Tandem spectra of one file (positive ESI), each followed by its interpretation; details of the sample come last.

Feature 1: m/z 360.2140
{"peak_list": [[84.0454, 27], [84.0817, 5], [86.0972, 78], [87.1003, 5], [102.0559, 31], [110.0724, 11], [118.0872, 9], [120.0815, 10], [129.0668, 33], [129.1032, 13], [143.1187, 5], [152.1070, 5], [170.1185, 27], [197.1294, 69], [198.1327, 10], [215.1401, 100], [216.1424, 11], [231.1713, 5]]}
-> C16H30N3O6+; most likely C16H29N3O6 as [M+H]+. No structure assigned. RT = 3.4 min.
Peaks: 231.1713 C11H23N2O3+; 215.1401 C10H19N2O3+; 197.1294 C10H17N2O2+; 170.1185 C9H16NO2+; 152.1070 C9H14NO+; 143.1187 C7H15N2O+; 129.0668 C5H9N2O2+; 118.0872 C5H12NO2+; 110.0724 C5H8N3+; 102.0559 C4H8NO2+; 86.0972 C5H12N+; 84.0817 C5H10N+; 84.0454 C4H6NO+
Candidates for C16H29N3O6 [M+H]+, with the chance of each: Glu-Ile-Val, CCC(C)C(NC(=O)C(N)CCC(=O)O)C(=O)NC(C(=O)O)C(C)C (0.12); Glu-Leu-Val, CC(C)CC(NC(=O)C(N)CCC(=O)O)C(=O)NC(C(=O)O)C(C)C (0.08); not listed (0.80)

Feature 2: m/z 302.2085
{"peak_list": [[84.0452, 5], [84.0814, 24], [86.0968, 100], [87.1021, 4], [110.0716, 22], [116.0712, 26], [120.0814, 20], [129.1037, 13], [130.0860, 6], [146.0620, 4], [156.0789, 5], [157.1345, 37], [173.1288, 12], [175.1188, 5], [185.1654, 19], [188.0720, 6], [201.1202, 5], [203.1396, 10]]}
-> C14H28N3O4+; most likely C14H27N3O4 as [M+H]+. No structure assigned. RT = 3.5 min.
Peaks: 203.1396 C9H19N2O3+ (C5H9NO lost); 185.1654 C10H21N2O+; 173.1288 C8H17N2O2+; 157.1345 C8H17N2O+; 146.0620 C9H8NO+; 116.0712 C5H10NO2+; 110.0716 C5H8N3+; 86.0968 C5H12N+; 84.0814 C5H10N+; 84.0452 C4H6NO+
Candidates for C14H27N3O4 [M+H]+, with the chance of each: Ala-Leu-Val, CC(C)CC(NC(=O)C(C)N)C(=O)NC(C(=O)O)C(C)C (0.12); Ala-Ile-Val, CCC(C)C(NC(=O)C(C)N)C(=O)NC(C(=O)O)C(C)C (0.11); Leu-Ala-Val, CC(C)CC(N)C(=O)NC(C)C(=O)NC(C(=O)O)C(C)C (0.03); not listed (0.74)

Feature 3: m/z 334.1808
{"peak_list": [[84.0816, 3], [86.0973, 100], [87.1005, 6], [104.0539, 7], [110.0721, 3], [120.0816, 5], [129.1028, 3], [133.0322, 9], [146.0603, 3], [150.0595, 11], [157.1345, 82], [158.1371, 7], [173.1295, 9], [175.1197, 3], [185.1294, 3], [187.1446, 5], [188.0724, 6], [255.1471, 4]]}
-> C14H28N3O4S+; most likely C14H27N3O4S as [M+H]+. No structure assigned. RT = 3.5 min.
Peaks: 187.1446 C9H19N2O2+; 173.1295 C8H17N2O2+; 157.1345 C8H17N2O+; 150.0595 C5H12NO2S+; 133.0322 C5H9O2S+; 104.0539 C4H10NS+; 86.0973 C5H12N+
Candidates for C14H27N3O4S [M+H]+, with the chance of each: Ala-Ile-Met, CCC(C)C(NC(=O)C(C)N)C(=O)NC(CCSC)C(=O)O (0.30); Ala-Leu-Met, CSCCC(NC(=O)C(CC(C)C)NC(=O)C(C)N)C(=O)O (0.08); not listed (0.62)

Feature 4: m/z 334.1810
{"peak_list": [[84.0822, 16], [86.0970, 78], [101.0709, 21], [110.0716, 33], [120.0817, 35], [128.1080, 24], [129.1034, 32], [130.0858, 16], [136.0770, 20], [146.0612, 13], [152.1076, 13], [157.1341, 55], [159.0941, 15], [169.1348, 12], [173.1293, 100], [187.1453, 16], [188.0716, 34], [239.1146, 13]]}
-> C14H28N3O4S+; most likely C14H27N3O4S as [M+H]+. No structure assigned. RT = 3.5 min.
Peaks: 187.1453 C9H19N2O2+; 173.1293 C8H17N2O2+; 169.1348 C9H17N2O+; 157.1341 C8H17N2O+; 152.1076 C9H14NO+; 146.0612 C9H8NO+; 136.0770 C8H10NO+; 128.1080 C7H14NO+; 110.0716 C5H8N3+; 101.0709 C4H9N2O+; 86.0970 C5H12N+; 84.0822 C5H10N+

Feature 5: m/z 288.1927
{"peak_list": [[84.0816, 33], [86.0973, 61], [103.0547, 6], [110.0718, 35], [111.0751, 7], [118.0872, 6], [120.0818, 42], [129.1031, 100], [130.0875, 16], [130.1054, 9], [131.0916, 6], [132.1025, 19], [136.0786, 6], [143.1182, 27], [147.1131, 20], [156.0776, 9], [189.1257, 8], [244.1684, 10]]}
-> C13H26N3O4+; most likely C13H25N3O4 as [M+H]+. No structure assigned. RT = 3.6 min.
Peaks: 189.1257 C8H17N2O3+ (C5H9NO lost); 156.0776 C6H10N3O2+; 147.1131 C6H15N2O2+; 143.1182 C7H15N2O+; 132.1025 C6H14NO2+; 130.0875 C6H12NO2+; 118.0872 C5H12NO2+; 110.0718 C5H8N3+; 103.0547 C8H7+; 86.0973 C5H12N+; 84.0816 C5H10N+
Candidates for C13H25N3O4 [M+H]+, with the chance of each: Gly-Val-Ile, CCC(C)C(NC(=O)C(NC(=O)CN)C(C)C)C(=O)O (0.06); Gly-Val-Leu, CC(C)CC(NC(=O)C(NC(=O)CN)C(C)C)C(=O)O (0.04); not listed (0.90)

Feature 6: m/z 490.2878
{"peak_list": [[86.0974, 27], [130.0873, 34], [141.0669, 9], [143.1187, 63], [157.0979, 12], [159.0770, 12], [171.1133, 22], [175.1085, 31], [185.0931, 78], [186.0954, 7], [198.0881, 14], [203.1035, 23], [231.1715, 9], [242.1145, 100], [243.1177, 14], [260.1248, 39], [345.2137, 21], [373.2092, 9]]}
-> C21H40N5O8+; most likely C21H39N5O8 as [M+H]+. No structure assigned. Class: Polypeptides. RT = 3.6 min.
Peaks: 373.2092 C16H29N4O6+; 345.2137 C15H29N4O5+; 260.1248 C10H18N3O5+; 242.1145 C10H16N3O4+; 231.1715 C11H23N2O3+; 203.1035 C8H15N2O4+; 198.0881 C8H12N3O3+; 185.0931 C8H13N2O3+; 175.1085 C7H15N2O3+; 171.1133 C8H15N2O2+; 159.0770 C6H11N2O3+; 157.0979 C7H13N2O2+; 143.1187 C7H15N2O+; 141.0669 C6H9N2O2+; 130.0873 C6H12NO2+; 86.0974 C5H12N+

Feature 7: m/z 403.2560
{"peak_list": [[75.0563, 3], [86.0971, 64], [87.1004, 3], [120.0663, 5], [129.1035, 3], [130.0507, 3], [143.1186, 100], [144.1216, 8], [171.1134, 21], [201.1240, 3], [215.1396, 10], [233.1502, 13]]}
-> C18H35N4O6+; most likely C18H34N4O6 as [M+H]+. No structure assigned. RT = 3.7 min.
Peaks: 233.1502 C10H21N2O4+; 215.1396 C10H19N2O3+; 171.1134 C8H15N2O2+; 143.1186 C7H15N2O+; 86.0971 C5H12N+

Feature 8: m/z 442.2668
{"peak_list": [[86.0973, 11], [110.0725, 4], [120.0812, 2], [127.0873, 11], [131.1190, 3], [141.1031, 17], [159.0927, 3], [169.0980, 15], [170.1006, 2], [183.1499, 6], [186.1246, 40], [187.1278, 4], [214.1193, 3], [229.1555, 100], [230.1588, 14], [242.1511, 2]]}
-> C20H36N5O6+; most likely C20H35N5O6 as [M+H]+. No structure assigned. RT = 3.7 min.
Peaks: 229.1555 C11H21N2O3+; 186.1246 C8H16N3O2+; 183.1499 C10H19N2O+; 169.0980 C8H13N2O2+; 141.1031 C7H13N2O+; 127.0873 C6H11N2O+; 110.0725 C5H8N3+; 86.0973 C5H12N+
Candidates for C20H35N5O6 [M+H]+, with the chance of each: CCC(C)C(NC(=O)C1CCCN1C(=O)C(NC(=O)C(N)CC(N)=O)C(C)C)C(=O)O (in silico) (0.12); CC(C)CC(NC(=O)C1CCCN1C(=O)C(NC(=O)C(N)CC(N)=O)C(C)C)C(=O)O (in silico) (0.06); not listed (0.82)

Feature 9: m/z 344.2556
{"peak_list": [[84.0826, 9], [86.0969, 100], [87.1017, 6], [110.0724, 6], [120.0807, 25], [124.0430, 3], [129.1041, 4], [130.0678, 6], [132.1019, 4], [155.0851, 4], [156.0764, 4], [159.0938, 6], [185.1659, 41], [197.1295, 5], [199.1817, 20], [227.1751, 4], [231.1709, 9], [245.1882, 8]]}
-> C17H34N3O4+; most likely C17H33N3O4 as [M+H]+. No structure assigned. Class: Polypeptides. RT = 4.0 min.
Peaks: 245.1882 C12H25N2O3+ (C5H9NO lost); 231.1709 C11H23N2O3+; 199.1817 C11H23N2O+; 197.1295 C10H17N2O2+; 185.1659 C10H21N2O+; 159.0938 C10H11N2+; 110.0724 C5H8N3+; 86.0969 C5H12N+

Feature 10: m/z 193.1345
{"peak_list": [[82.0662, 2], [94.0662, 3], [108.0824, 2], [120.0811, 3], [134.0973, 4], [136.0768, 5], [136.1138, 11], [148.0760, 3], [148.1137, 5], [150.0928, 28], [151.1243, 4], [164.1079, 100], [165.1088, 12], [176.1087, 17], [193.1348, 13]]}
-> C11H17N2O+; most likely C11H16N2O as [M+H]+. No structure assigned. RT = 4.0 min.
Peaks: 193.1348 C11H17N2O+ precursor; 176.1087 C11H14NO+ (NH3 lost); 164.1079 C10H14NO+ (CH3N lost); 151.1243 C9H15N2+ (C2H2O lost); 150.0928 C9H12NO+ (C2H5N lost); 148.1137 C10H14N+ (CH3NO lost); 136.1138 C9H14N+ (C2H3NO lost); 136.0768 C8H10NO+ (C3H7N lost)

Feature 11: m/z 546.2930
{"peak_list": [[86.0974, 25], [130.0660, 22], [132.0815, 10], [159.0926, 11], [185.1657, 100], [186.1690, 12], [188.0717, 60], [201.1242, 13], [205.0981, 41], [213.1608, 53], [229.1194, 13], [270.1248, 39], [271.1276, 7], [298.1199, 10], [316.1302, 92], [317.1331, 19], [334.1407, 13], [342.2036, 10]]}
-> C27H40N5O7+; most likely C27H39N5O7 as [M+H]+. No structure assigned. Class: Polypeptides. RT = 4.1 min.
Peaks: 342.2036 C16H28N3O5+; 334.1407 C16H20N3O5+; 316.1302 C16H18N3O4+; 298.1199 C16H16N3O3+; 270.1248 C15H16N3O2+; 229.1194 C10H17N2O4+; 213.1608 C11H21N2O2+; 205.0981 C11H13N2O2+; 201.1242 C9H17N2O3+; 188.0717 C11H10NO2+; 185.1657 C10H21N2O+; 159.0926 C10H11N2+; 132.0815 C9H10N+; 130.0660 C9H8N+; 86.0974 C5H12N+
Candidates for C27H39N5O7 [M+H]+, with the chance of each: CC(C)CC(N)C(=O)NC(C(=O)NC(CCC(=O)O)C(=O)NC(Cc1c[nH]c2ccccc12)C(=O)O)C(C)C (in silico) (0.07); CCC(C)C(N)C(=O)NC(C(=O)NC(CCC(=O)O)C(=O)NC(Cc1c[nH]c2ccccc12)C(=O)O)C(C)C (in silico) (0.06); not listed (0.87)

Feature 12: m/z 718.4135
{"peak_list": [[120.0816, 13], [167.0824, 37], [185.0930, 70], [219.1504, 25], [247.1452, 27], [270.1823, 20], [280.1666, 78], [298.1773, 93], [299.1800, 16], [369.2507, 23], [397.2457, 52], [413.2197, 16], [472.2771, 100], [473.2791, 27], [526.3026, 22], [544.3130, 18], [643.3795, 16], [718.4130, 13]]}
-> C35H56N7O9+; most likely C35H55N7O9 as [M+H]+. No structure assigned. Class: Polypeptides. RT = 4.2 min.
Peaks: 718.4130 C35H56N7O9+ precursor; 298.1773 C14H24N3O4+; 280.1666 C14H22N3O3+; 270.1823 C13H24N3O3+; 247.1452 C14H19N2O2+; 219.1504 C13H19N2O+; 185.0930 C8H13N2O3+; 167.0824 C8H11N2O2+
Candidates for C35H55N7O9 [M+H]+, with the chance of each: CC(C)CC(NC(=O)C(CO)NC(=O)C1CCCN1C(=O)C(Cc1ccccc1)NC(=O)C(N)C(C)C)C(=O)NC(C(=O)NCC(=O)O)C(C)C (in silico) (0.14); not listed (0.86)

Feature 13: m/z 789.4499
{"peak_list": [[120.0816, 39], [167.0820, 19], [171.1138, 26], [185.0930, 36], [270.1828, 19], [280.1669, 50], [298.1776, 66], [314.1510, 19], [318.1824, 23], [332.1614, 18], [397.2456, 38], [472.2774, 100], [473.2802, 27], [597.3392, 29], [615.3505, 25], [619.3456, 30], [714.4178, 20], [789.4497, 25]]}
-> C38H61N8O10+; most likely C38H60N8O10 as [M+H]+. No structure assigned. Class: Polypeptides. RT = 4.3 min.
Peaks: 789.4497 C38H61N8O10+ precursor; 318.1824 C17H24N3O3+; 314.1510 C17H20N3O3+; 280.1669 C14H22N3O3+; 270.1828 C13H24N3O3+; 185.0930 C8H13N2O3+; 171.1138 C8H15N2O2+; 167.0820 C8H11N2O2+

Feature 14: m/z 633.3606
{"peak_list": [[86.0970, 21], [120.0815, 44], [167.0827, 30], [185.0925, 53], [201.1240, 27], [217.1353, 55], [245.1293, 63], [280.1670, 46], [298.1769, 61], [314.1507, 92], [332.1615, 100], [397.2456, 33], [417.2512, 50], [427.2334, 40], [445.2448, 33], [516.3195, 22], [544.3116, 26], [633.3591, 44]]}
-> C31H49N6O8+; most likely C31H48N6O8 as [M+H]+. No structure assigned. Class: Polypeptides. RT = 4.3 min.
Peaks: 633.3591 C31H49N6O8+ precursor; 516.3195 C27H42N5O5+; 332.1615 C17H22N3O4+; 298.1769 C14H24N3O4+; 280.1670 C14H22N3O3+; 245.1293 C14H17N2O2+; 217.1353 C13H17N2O+; 201.1240 C9H17N2O3+; 185.0925 C8H13N2O3+; 167.0827 C8H11N2O2+; 86.0970 C5H12N+

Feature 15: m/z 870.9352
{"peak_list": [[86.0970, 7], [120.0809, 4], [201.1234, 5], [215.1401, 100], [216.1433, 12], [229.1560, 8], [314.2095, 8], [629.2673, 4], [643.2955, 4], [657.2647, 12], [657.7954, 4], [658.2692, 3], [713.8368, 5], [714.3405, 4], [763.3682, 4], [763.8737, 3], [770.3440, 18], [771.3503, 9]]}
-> Unknown. RT = 4.4 min

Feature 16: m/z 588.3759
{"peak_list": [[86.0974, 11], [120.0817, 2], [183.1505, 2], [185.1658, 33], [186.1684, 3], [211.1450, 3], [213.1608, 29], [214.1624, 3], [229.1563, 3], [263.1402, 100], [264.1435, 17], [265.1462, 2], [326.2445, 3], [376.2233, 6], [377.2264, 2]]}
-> C31H50N5O6+; most likely C31H49N5O6 as [M+H]+. No structure assigned. Class: Polypeptides. RT = 4.6 min.
Peaks: 263.1402 C14H19N2O3+; 213.1608 C11H21N2O2+; 185.1658 C10H21N2O+; 86.0974 C5H12N+
Candidates for C31H49N5O6 [M+H]+, with the chance of each: CCC(C)C(NC(=O)C(N)C(C)C)C(=O)NC(C(=O)N1CCCC1C(=O)NC(Cc1ccccc1)C(=O)O)C(C)CC (in silico) (0.11); not listed (0.89)

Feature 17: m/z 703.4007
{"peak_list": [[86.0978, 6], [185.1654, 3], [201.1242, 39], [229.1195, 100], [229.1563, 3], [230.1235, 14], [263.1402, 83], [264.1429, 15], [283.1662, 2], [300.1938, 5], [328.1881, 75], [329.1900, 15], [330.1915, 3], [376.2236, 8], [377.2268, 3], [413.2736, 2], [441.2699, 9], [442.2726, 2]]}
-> C35H55N6O9+; most likely C35H54N6O9 as [M+H]+. No structure assigned. RT = 4.6 min.
Peaks: 441.2699 C16H37N6O8+; 328.1881 C15H26N3O5+; 300.1938 C14H26N3O4+; 263.1402 C14H19N2O3+; 229.1195 C10H17N2O4+; 201.1242 C9H17N2O3+; 86.0978 C5H12N+

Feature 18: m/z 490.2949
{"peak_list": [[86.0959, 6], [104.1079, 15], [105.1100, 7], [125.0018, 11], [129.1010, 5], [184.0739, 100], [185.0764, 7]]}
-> lysophosphatidylcholine; LPC 16:3; C24H44NO7P; [M+H]+. Double-bond position and branching are not determined. RT = 5.7 min.
Peaks: 184.0739 C5H15NO4P+; 104.1079 C5H14NO+

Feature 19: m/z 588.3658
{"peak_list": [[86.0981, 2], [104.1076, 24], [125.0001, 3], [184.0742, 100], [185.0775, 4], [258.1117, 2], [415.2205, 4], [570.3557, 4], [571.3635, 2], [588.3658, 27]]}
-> [M+H]+ of PC 22:3, C30H54NO8P. RT = 5.8 min.
Peaks: 588.3658 C30H55NO8P+ precursor; 570.3557 C30H53NO7P+ (H2O lost); 184.0742 C5H15NO4P+; 104.1076 C5H14NO+

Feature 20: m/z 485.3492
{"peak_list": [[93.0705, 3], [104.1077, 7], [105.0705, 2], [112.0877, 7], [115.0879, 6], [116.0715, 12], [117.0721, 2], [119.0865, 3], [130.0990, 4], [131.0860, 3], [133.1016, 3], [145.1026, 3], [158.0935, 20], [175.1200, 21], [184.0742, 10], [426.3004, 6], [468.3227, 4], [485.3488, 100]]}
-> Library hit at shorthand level: FA 22:6 amide of arginine | C28H44N4O3 | [M+H]+. Double-bond position and branching are not determined. (N-acyl amide). RT = 5.8 min.
Peaks: 485.3488 C28H45N4O3+ precursor; 468.3227 C28H42N3O3+ (NH3 lost); 426.3004 C27H40NO3+ (CH5N3 lost); 175.1200 C6H15N4O2+; 158.0935 C6H12N3O2+; 145.1026 C11H13+; 133.1016 C10H13+; 131.0860 C10H11+; 130.0990 C5H12N3O+; 119.0865 C9H11+; 116.0715 C5H10NO2+; 115.0879 C5H11N2O+; 112.0877 C5H10N3+; 105.0705 C8H9+; 93.0705 C7H9+

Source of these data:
Organism or sample type: Kyphosus
MS platform: maXis
Material: gut digesta
Method: polar C18, ESI positive, DDA, maXis HD
Extract: 50% MeOH/H2O
Gut section: pyloric caeca
Project: Fishgut Samples from Kona June 2019
Repository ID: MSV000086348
